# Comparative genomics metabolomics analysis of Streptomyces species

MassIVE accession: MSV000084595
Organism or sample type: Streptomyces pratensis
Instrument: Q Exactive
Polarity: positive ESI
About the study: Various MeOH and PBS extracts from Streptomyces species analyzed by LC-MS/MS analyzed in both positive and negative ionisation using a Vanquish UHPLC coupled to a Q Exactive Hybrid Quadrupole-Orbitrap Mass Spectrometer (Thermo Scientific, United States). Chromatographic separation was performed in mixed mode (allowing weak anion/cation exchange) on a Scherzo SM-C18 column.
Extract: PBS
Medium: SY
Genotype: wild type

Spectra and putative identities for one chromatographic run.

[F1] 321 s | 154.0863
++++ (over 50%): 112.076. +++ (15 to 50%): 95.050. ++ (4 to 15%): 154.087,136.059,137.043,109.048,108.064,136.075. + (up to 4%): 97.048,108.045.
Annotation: C8H12NO2+; most likely C8H11NO2 as [M+H]+. No structure assigned.
Ranked candidates for C8H11NO2 [M+H]+: N-(3-oxocyclohex-1-en-1-yl)acetamide, CC(=O)NC1=CC(=O)CCC1 0.11 | N-(6-hydroxycyclohexa-1,5-dien-1-yl)acetamide, CC(=O)NC1=CCCC=C1O 0.06 | other 0.83
Peak assignments: m/z 95.050 C6H7O+ | m/z 112.076 C6H10NO+ | m/z 136.075 C8H10NO+ | m/z 154.087 C8H12NO2+ (precursor)

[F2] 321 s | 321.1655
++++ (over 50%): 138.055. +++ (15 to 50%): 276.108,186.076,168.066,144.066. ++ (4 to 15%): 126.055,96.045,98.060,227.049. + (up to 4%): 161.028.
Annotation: Composition C13H25N2O7+; not identified further. Likely class: Organooxygen compounds.
Peak assignments: m/z 96.045 C5H6NO+ | m/z 98.060 C5H8NO+ | m/z 126.055 C6H8NO2+ | m/z 138.055 C7H8NO2+ | m/z 144.066 C6H10NO3+ | m/z 168.066 C8H10NO3+ | m/z 186.076 C8H12NO4+ | m/z 276.108 C11H18NO7+

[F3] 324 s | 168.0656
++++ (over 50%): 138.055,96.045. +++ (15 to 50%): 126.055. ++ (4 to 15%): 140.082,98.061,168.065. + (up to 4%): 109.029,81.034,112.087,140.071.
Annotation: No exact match. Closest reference: N-acetylglucosamine, CC(=O)NC1C(O)OC(CO)C(O)C1O ([M+H-2H2O]+ 186.0761), shifted by -18.0106 (-H2O). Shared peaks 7, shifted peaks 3. That gives C8H10NO3+. Treat the relationship as a lead only. Co-elutes with F2, which gives this ion as a fragment: possibly formed in the source.
Peak assignments: m/z 81.034 C5H5O+ | m/z 96.045 C5H6NO+ | m/z 98.061 C5H8NO+ | m/z 109.029 C6H5O2+ | m/z 126.055 C6H8NO2+ | m/z 138.055 C7H8NO2+ | m/z 168.065 C8H10NO3+ (precursor)

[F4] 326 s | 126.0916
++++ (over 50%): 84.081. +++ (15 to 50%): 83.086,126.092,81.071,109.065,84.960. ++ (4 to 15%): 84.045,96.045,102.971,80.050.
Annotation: Composition C7H12NO+; not identified further.
Peak assignments: m/z 80.050 C5H6N+ | m/z 81.071 C6H9+ | m/z 83.086 C6H11+ | m/z 84.045 C4H6NO+ | m/z 84.081 C5H10N+ | m/z 96.045 C5H6NO+ | m/z 109.065 C7H9O+ | m/z 126.092 C7H12NO+ (precursor)

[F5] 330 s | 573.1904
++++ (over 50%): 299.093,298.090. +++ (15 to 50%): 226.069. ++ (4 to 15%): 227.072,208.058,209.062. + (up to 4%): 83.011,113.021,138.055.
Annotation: Unknown.

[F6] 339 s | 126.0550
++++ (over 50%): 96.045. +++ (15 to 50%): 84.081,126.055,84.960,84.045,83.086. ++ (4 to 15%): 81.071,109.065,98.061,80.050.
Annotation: Composition C6H8NO2+; not identified further. Possibly formed in the source.
Peak assignments: m/z 80.050 C5H6N+ | m/z 84.045 C4H6NO+ | m/z 96.045 C5H6NO+ | m/z 98.061 C5H8NO+ | m/z 126.055 C6H8NO2+ (precursor)

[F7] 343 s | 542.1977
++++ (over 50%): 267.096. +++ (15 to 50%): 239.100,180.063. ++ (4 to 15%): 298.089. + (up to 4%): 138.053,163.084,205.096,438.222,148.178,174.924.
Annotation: Unassigned.

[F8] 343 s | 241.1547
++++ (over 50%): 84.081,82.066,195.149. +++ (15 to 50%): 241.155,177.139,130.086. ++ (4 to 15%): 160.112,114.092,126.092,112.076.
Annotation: C12H21N2O3+; most likely C12H20N2O3 as [M+H]+. No structure assigned. Likely class: Carboxylic acids and derivatives.
Ranked candidates for C12H20N2O3 [M+H]+: CCC(C)C(NC(=O)C1CCC=CN1)C(=O)O (in silico) 0.13 | CCC(C)C(NC(=O)C1NC=CC1C)C(=O)O (in silico) 0.03 | other 0.84
Peak assignments: m/z 82.066 C5H8N+ | m/z 84.081 C5H10N+ | m/z 112.076 C6H10NO+ | m/z 114.092 C6H12NO+ | m/z 126.092 C7H12NO+ | m/z 130.086 C6H12NO2+ | m/z 160.112 C11H14N+ | m/z 177.139 C11H17N2+ | m/z 195.149 C11H19N2O+ | m/z 241.155 C12H21N2O3+ (precursor)

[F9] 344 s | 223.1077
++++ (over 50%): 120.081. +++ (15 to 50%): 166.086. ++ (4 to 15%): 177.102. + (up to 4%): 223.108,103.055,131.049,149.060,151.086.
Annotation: C11H14N2O3, seen as [M+H]+. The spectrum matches Glycyl-L-phenylalanine, NCC(=O)NC(Cc1ccccc1)C(=O)O (MSI level 2). (Organic acids and derivatives / Carboxylic acids and derivatives).
Peak assignments: m/z 103.055 C8H7+ | m/z 120.081 C8H10N+ phenylalanine immonium | m/z 131.049 C9H7O+ | m/z 149.060 C9H9O2+ | m/z 166.086 C9H12NO2+ | m/z 177.102 C10H13N2O+ | m/z 223.108 C11H15N2O3+ (precursor)

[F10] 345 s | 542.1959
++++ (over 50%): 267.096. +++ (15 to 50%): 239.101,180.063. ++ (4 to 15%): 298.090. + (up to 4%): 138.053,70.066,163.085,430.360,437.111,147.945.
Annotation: Unassigned.

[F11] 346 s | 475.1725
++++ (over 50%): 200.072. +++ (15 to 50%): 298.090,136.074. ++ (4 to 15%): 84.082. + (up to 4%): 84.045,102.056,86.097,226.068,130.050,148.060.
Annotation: Unknown.

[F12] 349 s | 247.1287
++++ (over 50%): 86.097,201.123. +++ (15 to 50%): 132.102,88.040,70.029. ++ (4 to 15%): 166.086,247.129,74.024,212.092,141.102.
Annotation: Composition C10H19N2O5+; not identified further.
Peak assignments: m/z 70.029 C3H4NO+ | m/z 74.024 C2H4NO2+ | m/z 86.097 C5H12N+ | m/z 88.040 C3H6NO2+ | m/z 132.102 C6H14NO2+ | m/z 141.102 C7H13N2O+ | m/z 166.086 C9H12NO2+ | m/z 201.123 C9H17N2O3+ | m/z 212.092 C10H14NO4+ | m/z 247.129 C10H19N2O5+ (precursor)

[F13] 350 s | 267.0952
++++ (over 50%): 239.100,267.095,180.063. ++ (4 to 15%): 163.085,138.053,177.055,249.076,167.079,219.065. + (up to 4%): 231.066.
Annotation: Composition C10H16N2NaO5+; not identified further. This ion alone may not settle the call.
Peak assignments: m/z 138.053 C5H9NNaO2+ | m/z 163.085 C7H12N2NaO+ | m/z 167.079 C6H12N2NaO2+ | m/z 177.055 C10H9O3+ | m/z 180.063 C7H11NNaO3+ | m/z 239.100 C9H16N2NaO4+ | m/z 267.095 C10H16N2NaO5+ (precursor)

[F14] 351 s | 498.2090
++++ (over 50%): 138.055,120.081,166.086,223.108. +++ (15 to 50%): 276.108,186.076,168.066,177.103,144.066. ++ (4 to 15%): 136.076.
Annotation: C22H32N3O10+; most likely C22H31N3O10 as [M+H]+. No structure assigned. Likely class: Carboxylic acids and derivatives.
Peak assignments: m/z 120.081 C8H10N+ | m/z 136.076 C8H10NO+ | m/z 138.055 C7H8NO2+ | m/z 144.066 C6H10NO3+ | m/z 166.086 C9H12NO2+ | m/z 168.066 C8H10NO3+ | m/z 177.103 C10H13N2O+ | m/z 186.076 C8H12NO4+ | m/z 223.108 C11H15N2O3+ | m/z 276.108 C11H18NO7+

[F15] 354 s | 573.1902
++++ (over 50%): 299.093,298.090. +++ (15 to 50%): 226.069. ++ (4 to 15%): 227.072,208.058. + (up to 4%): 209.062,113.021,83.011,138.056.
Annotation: Not annotated.

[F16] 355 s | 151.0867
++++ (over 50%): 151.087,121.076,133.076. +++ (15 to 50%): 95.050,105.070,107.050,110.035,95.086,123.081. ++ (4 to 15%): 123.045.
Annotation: Composition C8H11N2O+; not identified further.
Peak assignments: m/z 95.050 C6H7O+ | m/z 95.086 C7H11+ | m/z 107.050 C7H7O+ | m/z 121.076 C7H9N2+ | m/z 133.076 C8H9N2+ | m/z 151.087 C8H11N2O+ (precursor)

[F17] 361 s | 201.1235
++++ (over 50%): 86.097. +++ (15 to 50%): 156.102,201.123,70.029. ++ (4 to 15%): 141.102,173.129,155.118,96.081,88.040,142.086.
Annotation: Composition C9H17N2O3+; not identified further. Possibly formed in the source.
Peak assignments: m/z 70.029 C3H4NO+ | m/z 86.097 C5H12N+ | m/z 88.040 C3H6NO2+ | m/z 96.081 C6H10N+ | m/z 141.102 C7H13N2O+ | m/z 142.086 C7H12NO2+ | m/z 155.118 C8H15N2O+ | m/z 156.102 C8H14NO2+ | m/z 173.129 C8H17N2O2+ | m/z 201.123 C9H17N2O3+ (precursor)

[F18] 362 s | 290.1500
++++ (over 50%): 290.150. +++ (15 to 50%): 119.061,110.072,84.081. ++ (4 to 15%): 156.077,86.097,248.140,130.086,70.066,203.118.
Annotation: Composition C15H20N3O3+; not identified further. Likely class: Carboxylic acids and derivatives.
Peak assignments: m/z 70.066 C4H8N+ | m/z 84.081 C5H10N+ | m/z 86.097 C5H12N+ | m/z 110.072 C5H8N3+ | m/z 119.061 C7H7N2+ | m/z 130.086 C6H12NO2+ | m/z 156.077 C6H10N3O2+ | m/z 203.118 C12H15N2O+ | m/z 248.140 C13H18N3O2+ | m/z 290.150 C15H20N3O3+ (precursor)

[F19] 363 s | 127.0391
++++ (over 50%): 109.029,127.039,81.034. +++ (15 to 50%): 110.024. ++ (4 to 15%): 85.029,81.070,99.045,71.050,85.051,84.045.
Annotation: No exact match. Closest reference: 3,4-dihydroxyphenylglycol, OCC(O)c1ccc(O)c(O)c1 ([M+H-H2O]+ 153.0546), shifted by -26.0157 (-C2H2). 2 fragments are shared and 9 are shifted. Ion formula C6H7O3+. The scaffold is a hypothesis.
Peak assignments: m/z 71.050 C4H7O+ | m/z 81.034 C5H5O+ | m/z 85.029 C4H5O2+ | m/z 99.045 C5H7O2+ | m/z 109.029 C6H5O2+ | m/z 127.039 C6H7O3+ (precursor)

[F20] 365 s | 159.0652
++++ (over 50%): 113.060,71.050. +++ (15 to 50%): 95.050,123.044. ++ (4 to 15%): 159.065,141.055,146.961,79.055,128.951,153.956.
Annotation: Composition C7H11O4+; not identified further.
Peak assignments: m/z 71.050 C4H7O+ | m/z 79.055 C6H7+ | m/z 95.050 C6H7O+ | m/z 113.060 C6H9O2+ | m/z 123.044 C7H7O2+ | m/z 141.055 C7H9O3+ | m/z 159.065 C7H11O4+ (precursor)

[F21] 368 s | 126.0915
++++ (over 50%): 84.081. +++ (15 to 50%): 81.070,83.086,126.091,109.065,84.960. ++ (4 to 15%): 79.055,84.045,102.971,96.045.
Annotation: Composition C7H12NO+; not identified further.
Peak assignments: m/z 79.055 C6H7+ | m/z 81.070 C6H9+ | m/z 83.086 C6H11+ | m/z 84.045 C4H6NO+ | m/z 84.081 C5H10N+ | m/z 96.045 C5H6NO+ | m/z 109.065 C7H9O+ | m/z 126.091 C7H12NO+ (precursor)

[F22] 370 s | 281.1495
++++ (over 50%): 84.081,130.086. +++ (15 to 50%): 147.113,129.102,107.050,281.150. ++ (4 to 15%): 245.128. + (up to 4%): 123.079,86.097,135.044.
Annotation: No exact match. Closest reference: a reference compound, NCCCCC(NC(=O)Cc1ccccc1)C(=O)O ([M+H]+ 265.1547), shifted by +15.9949 (+O). 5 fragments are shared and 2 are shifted. So [M+H]+ of C14H20N2O4. Most simply an extra oxygen (hydroxylated or oxidized form), position undetermined.
Peak assignments: m/z 84.081 C5H10N+ | m/z 107.050 C7H7O+ | m/z 129.102 C6H13N2O+ | m/z 130.086 C6H12NO2+ | m/z 147.113 C6H15N2O2+ | m/z 245.128 C14H17N2O2+ | m/z 281.150 C14H21N2O4+ (precursor)

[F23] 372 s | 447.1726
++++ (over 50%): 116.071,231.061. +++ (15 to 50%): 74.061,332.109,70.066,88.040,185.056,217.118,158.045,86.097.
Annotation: C17H27N4O10+; most likely C17H26N4O10 as [M+H]+. No structure assigned.
Ranked candidates for C17H26N4O10 [M+H]+: CC(O)C(NC(=O)C(CC(=O)O)NC(=O)C(N)CC(=O)O)C(=O)N1CCCC1C(=O)O (in silico) 0.16 | other 0.84
Peak assignments: m/z 70.066 C4H8N+ | m/z 74.061 C3H8NO+ | m/z 86.097 C5H12N+ | m/z 88.040 C3H6NO2+ | m/z 116.071 C5H10NO2+ | m/z 158.045 C6H8NO4+ | m/z 185.056 C7H9N2O4+ | m/z 217.118 C9H17N2O4+ | m/z 231.061 C8H11N2O6+ | m/z 332.109 C12H18N3O8+

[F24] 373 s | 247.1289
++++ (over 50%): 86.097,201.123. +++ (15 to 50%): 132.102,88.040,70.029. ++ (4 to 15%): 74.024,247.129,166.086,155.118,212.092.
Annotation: C10H19N2O5+; most likely C10H18N2O5 as [M+H]+. No structure assigned.
Ranked candidates for C10H18N2O5 [M+H]+: beta-Aspartylleucine, CC(C)CC(NC(=O)CC(N)C(=O)O)C(=O)O 0.25 | Asp-Ile, CCC(C)C(NC(=O)C(N)CC(=O)O)C(=O)O 0.03 | other 0.72
Peak assignments: m/z 70.029 C3H4NO+ | m/z 74.024 C2H4NO2+ | m/z 86.097 C5H12N+ | m/z 88.040 C3H6NO2+ | m/z 132.102 C6H14NO2+ | m/z 155.118 C8H15N2O+ | m/z 166.086 C9H12NO2+ | m/z 201.123 C9H17N2O3+ | m/z 212.092 C10H14NO4+ | m/z 247.129 C10H19N2O5+ (precursor)

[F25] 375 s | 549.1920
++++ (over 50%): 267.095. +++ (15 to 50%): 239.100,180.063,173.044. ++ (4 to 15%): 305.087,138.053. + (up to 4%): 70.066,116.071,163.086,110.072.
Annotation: No confident match or formula.

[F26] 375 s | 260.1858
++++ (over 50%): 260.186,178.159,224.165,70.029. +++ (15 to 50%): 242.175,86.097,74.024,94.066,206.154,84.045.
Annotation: Composition C13H26NO4+; not identified further.
Peak assignments: m/z 70.029 C3H4NO+ | m/z 74.024 C2H4NO2+ | m/z 84.045 C4H6NO+ | m/z 86.097 C5H12N+ | m/z 94.066 C6H8N+ | m/z 178.159 C12H20N+ | m/z 206.154 C13H20NO+ | m/z 224.165 C13H22NO2+ | m/z 242.175 C13H24NO3+ | m/z 260.186 C13H26NO4+ (precursor)

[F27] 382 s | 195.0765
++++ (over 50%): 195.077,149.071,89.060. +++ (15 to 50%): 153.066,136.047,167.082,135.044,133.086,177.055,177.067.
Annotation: C9H11N2O3+; most likely C9H10N2O3 as [M+H]+. No structure assigned.
Peak assignments: m/z 135.044 C8H7O2+ | m/z 149.071 C8H9N2O+ | m/z 153.066 C7H9N2O2+ | m/z 167.082 C8H11N2O2+ | m/z 177.067 C9H9N2O2+ | m/z 195.077 C9H11N2O3+ (precursor)

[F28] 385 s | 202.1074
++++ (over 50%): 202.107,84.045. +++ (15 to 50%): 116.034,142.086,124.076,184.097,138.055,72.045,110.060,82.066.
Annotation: Composition C9H16NO4+; not identified further.
Peak assignments: m/z 72.045 C3H6NO+ | m/z 82.066 C5H8N+ | m/z 84.045 C4H6NO+ | m/z 110.060 C6H8NO+ | m/z 116.034 C4H6NO3+ | m/z 124.076 C7H10NO+ | m/z 138.055 C7H8NO2+ | m/z 142.086 C7H12NO2+ | m/z 184.097 C9H14NO3+ | m/z 202.107 C9H16NO4+ (precursor)

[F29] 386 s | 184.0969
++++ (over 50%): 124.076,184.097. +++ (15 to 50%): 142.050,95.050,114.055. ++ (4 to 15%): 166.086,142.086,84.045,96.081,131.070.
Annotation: Composition C9H14NO3+; not identified further.
Peak assignments: m/z 84.045 C4H6NO+ | m/z 95.050 C6H7O+ | m/z 96.081 C6H10N+ | m/z 114.055 C5H8NO2+ | m/z 124.076 C7H10NO+ | m/z 131.070 C6H11O3+ | m/z 142.050 C6H8NO3+ | m/z 142.086 C7H12NO2+ | m/z 166.086 C9H12NO2+ | m/z 184.097 C9H14NO3+ (precursor)

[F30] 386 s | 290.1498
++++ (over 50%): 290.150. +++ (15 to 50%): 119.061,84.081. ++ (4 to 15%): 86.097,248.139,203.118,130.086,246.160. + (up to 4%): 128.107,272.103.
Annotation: C15H20N3O3+; most likely C15H19N3O3 as [M+H]+. No structure assigned. Likely class: Carboxylic acids and derivatives.
Peak assignments: m/z 84.081 C5H10N+ | m/z 86.097 C5H12N+ | m/z 119.061 C7H7N2+ | m/z 128.107 C7H14NO+ | m/z 130.086 C6H12NO2+ | m/z 203.118 C12H15N2O+ | m/z 246.160 C14H20N3O+ | m/z 248.139 C13H18N3O2+ | m/z 290.150 C15H20N3O3+ (precursor)

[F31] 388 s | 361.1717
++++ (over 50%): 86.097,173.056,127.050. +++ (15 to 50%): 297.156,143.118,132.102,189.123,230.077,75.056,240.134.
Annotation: C14H25N4O7+; most likely C14H24N4O7 as [M+H]+. No structure assigned. Likely class: Polypeptides.
Peak assignments: m/z 75.056 C2H7N2O+ | m/z 86.097 C5H12N+ | m/z 127.050 C5H7N2O2+ | m/z 132.102 C6H14NO2+ | m/z 143.118 C7H15N2O+ | m/z 173.056 C6H9N2O4+ | m/z 189.123 C8H17N2O3+ | m/z 230.077 C8H12N3O5+ | m/z 240.134 C11H18N3O3+ | m/z 297.156 C13H21N4O4+

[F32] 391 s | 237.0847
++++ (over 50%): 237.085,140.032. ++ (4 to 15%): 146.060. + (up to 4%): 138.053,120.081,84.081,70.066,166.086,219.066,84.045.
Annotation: C9H14N2NaO4+; most likely C9H14N2O4 as [M+Na]+. No structure assigned. Likely class: Carboxylic acids and derivatives.
Ranked candidates for C9H14N2O4 [M+Na]+: NC(=O)CCC(=O)N1CCCC1C(=O)O (in silico) 0.12 | other 0.88
Peak assignments: m/z 120.081 C8H10N+ | m/z 138.053 C5H9NNaO2+ | m/z 140.032 C4H7NNaO3+ | m/z 146.060 C9H8NO+ | m/z 237.085 C9H14N2NaO4+ (precursor)

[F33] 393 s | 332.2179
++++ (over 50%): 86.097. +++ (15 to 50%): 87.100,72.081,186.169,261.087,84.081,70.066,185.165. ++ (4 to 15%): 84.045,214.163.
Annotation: C15H30N3O5+; most likely C15H29N3O5 as [M+H]+. No structure assigned.
Peak assignments: m/z 70.066 C4H8N+ | m/z 72.081 C4H10N+ | m/z 84.045 C4H6NO+ | m/z 84.081 C5H10N+ | m/z 86.097 C5H12N+ | m/z 185.165 C10H21N2O+

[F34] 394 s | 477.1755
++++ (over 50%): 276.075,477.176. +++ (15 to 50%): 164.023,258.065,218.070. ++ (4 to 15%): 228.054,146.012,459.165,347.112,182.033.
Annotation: Unknown.

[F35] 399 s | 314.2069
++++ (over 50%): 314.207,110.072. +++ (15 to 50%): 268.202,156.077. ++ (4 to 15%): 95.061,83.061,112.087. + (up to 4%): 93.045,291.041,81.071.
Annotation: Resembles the [M+H]+ spectrum of a known compound (CCCCCCCCC(=O)NC(Cc1c[nH]cn1)C(=O)O, m/z 296.1969); the precursor differs by +H2O. 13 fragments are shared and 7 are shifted. That gives C15H28N3O4+. Probably water added: a hydrated form, or a less dehydrated ion of the same compound; the site is not known. Treat the relationship as a lead only.
Peak assignments: m/z 81.071 C6H9+ | m/z 83.061 C4H7N2+ | m/z 93.045 C5H5N2+ | m/z 95.061 C5H7N2+ | m/z 110.072 C5H8N3+ | m/z 112.087 C5H10N3+ | m/z 156.077 C6H10N3O2+ | m/z 268.202 C14H26N3O2+ | m/z 314.207 C15H28N3O4+ (precursor)

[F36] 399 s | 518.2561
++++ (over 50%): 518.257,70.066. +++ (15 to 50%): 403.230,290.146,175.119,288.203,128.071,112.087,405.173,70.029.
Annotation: C20H36N7O9+; most likely C20H35N7O9 as [M+H]+. No structure assigned.
Peak assignments: m/z 70.029 C3H4NO+ | m/z 70.066 C4H8N+ | m/z 112.087 C5H10N3+ | m/z 128.071 C6H10NO2+ | m/z 175.119 C6H15N4O2+ | m/z 288.203 C12H26N5O3+ | m/z 290.146 C10H20N5O5+ | m/z 403.230 C16H31N6O6+ | m/z 405.173 C14H25N6O8+ | m/z 518.257 C20H36N7O9+ (precursor)

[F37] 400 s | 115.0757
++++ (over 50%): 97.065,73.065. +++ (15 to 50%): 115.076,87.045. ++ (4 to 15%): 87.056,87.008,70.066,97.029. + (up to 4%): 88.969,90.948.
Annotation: C6H11O2+; most likely C6H10O2 as [M+H]+. No structure assigned.
Ranked candidates for C6H10O2 [M+H]+: 5-Hexanolide, CC1CCCC(=O)O1 0.18 | 3-hexenoic acid, CCC=CCC(=O)O 0.08 | Hexane-2,5-dione, CC(=O)CCC(C)=O 0.04 | 4-ethyl-4-methyloxetan-2-one, CCC1(C)CC(=O)O1 0.03 | Gamma-Caprolactone, CCC1CCC(=O)O1 0.03 | other 0.64
Peak assignments: m/z 73.065 C4H9O+ | m/z 87.045 C4H7O2+ | m/z 97.065 C6H9O+ | m/z 115.076 C6H11O2+ (precursor)

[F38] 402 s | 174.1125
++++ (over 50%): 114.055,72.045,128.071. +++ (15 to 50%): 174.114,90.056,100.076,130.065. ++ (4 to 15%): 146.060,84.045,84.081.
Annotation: C8H16NO3+; most likely C8H15NO3 as [M+H]+. No structure assigned.
Ranked candidates for C8H15NO3 [M+H]+: CC(=O)CC(C)NC(C)C(=O)O 0.08 | isovalerylalanine, CC(C)CC(=O)NC(C)C(=O)O 0.05 | other 0.87
Peak assignments: m/z 72.045 C3H6NO+ | m/z 84.045 C4H6NO+ | m/z 84.081 C5H10N+ | m/z 90.056 C3H8NO2+ | m/z 100.076 C5H10NO+ | m/z 114.055 C5H8NO2+ | m/z 128.071 C6H10NO2+ | m/z 174.114 C8H16NO3+ (precursor)
